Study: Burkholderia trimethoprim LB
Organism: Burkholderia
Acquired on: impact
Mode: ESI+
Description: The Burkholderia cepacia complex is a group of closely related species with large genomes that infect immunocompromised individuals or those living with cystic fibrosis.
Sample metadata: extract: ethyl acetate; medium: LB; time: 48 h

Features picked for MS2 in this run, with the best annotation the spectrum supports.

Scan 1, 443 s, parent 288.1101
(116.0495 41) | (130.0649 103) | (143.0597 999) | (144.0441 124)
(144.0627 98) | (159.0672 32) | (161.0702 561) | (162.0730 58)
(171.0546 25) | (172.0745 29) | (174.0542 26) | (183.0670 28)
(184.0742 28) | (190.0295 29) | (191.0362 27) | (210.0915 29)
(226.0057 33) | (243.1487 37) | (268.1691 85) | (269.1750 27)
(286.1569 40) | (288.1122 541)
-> Ion C18H14N3O+, likely [M+H]+ of C18H13N3O; structure open. Confidence 0.94.
Peak formulas, by exact mass: 116.0495 = C8H6N+; 130.0649 = C9H8N+; 143.0597 = C9H7N2+; 144.0441 = C9H6NO+; 161.0702 = C9H9N2O+; 288.1122 = C18H14N3O+ (precursor)

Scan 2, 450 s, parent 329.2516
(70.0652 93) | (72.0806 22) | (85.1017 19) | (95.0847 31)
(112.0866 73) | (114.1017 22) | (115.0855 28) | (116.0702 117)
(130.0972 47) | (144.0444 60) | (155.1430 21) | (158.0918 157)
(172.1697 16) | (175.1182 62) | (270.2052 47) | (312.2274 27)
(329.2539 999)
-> Ion C16H33N4O3+, likely [M+H]+ of C16H32N4O3; structure open. Class: Carboxylic acids and derivatives. Confidence 0.97.
Candidates for C16H32N4O3 [M+H]+, with the chance of each: C10:0 N-Acyl Arginine, CCCCCCCCCC(=O)NC(CCCNC(=N)N)C(=O)O (in silico): 0.13; not listed: 0.87
Peak formulas, by exact mass: 70.0652 = C4H8N+; 72.0806 = C4H10N+; 85.1017 = C6H13+; 95.0847 = C7H11+; 112.0866 = C5H10N3+; 114.1017 = C5H12N3+; 115.0855 = C5H11N2O+; 116.0702 = C5H10NO2+; 130.0972 = C5H12N3O+; 144.0444 = C9H6NO+; 155.1430 = C10H19O+; 158.0918 = C6H12N3O2+; 172.1697 = C10H22NO+; 175.1182 = C6H15N4O2+; 270.2052 = C15H28NO3+ loss of CH5N3; 312.2274 = C16H30N3O3+ loss of NH3; 329.2539 = C16H33N4O3+ (precursor)

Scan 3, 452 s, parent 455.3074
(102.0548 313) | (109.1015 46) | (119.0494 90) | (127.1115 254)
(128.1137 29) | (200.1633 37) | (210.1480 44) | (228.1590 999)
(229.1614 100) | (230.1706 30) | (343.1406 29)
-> Composition C24H43N2O6+; not identified further. Class: Carboxylic acids and derivatives. Confidence 1.00.
Peak formulas, by exact mass: 102.0548 = C4H8NO2+; 109.1015 = C8H13+; 119.0494 = C8H7O+; 127.1115 = C8H15O+; 210.1480 = C12H20NO2+; 228.1590 = C12H22NO3+

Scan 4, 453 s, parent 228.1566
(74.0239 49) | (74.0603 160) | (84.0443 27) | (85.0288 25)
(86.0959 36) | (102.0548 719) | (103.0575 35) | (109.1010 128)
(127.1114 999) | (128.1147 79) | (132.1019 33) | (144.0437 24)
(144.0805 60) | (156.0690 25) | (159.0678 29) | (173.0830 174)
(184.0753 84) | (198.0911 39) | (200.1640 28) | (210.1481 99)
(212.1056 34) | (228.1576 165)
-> Composition C12H22NO3+; not identified further. Class: Carboxylic acids and derivatives. Confidence 1.00.
Peak formulas, by exact mass: 74.0239 = C2H4NO2+; 74.0603 = C3H8NO+; 102.0548 = C4H8NO2+; 109.1010 = C8H13+; 127.1114 = C8H15O+; 144.0805 = C10H10N+ loss of C2H12O3; 210.1481 = C12H20NO2+ loss of H2O; 228.1576 = C12H22NO3+ (precursor)

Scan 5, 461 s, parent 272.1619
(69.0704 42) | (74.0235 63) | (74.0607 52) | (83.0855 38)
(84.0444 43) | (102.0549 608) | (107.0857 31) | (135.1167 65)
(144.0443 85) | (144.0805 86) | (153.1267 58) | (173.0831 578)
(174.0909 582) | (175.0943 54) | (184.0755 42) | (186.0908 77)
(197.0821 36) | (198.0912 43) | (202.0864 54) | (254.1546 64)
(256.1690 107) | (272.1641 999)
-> Ion C17H22NO2+, likely [M+H]+ of C17H21NO2; structure open. Class: Quinolines and derivatives. Confidence 0.81.
Candidates for C17H21NO2 [M+H]+, with the chance of each: HMHQ-N-oxide:db, CCCCC=CCc1c(C)c(O)c2ccccc2[n+]1[O-]: 0.21; CCCCC1OC1Cc1[nH]c2ccccc2c(=O)c1C (in silico): 0.07; not listed: 0.72
Peak formulas, by exact mass: 69.0704 = C5H9+; 74.0235 = C2H4NO2+; 74.0607 = C3H8NO+; 83.0855 = C6H11+; 84.0444 = C4H6NO+; 102.0549 = C4H8NO2+; 107.0857 = C8H11+; 135.1167 = C10H15+; 144.0443 = C9H6NO+; 144.0805 = C10H10N+; 153.1267 = C10H17O+; 173.0831 = C11H11NO+•; 174.0909 = C11H12NO+ loss of C6H10O; 184.0755 = C12H10NO+ loss of C5H12O; 186.0908 = C12H12NO+ loss of C5H10O; 198.0912 = C13H12NO+ loss of C4H10O; 202.0864 = C12H12NO2+ loss of C5H10; 272.1641 = C17H22NO2+ (precursor)
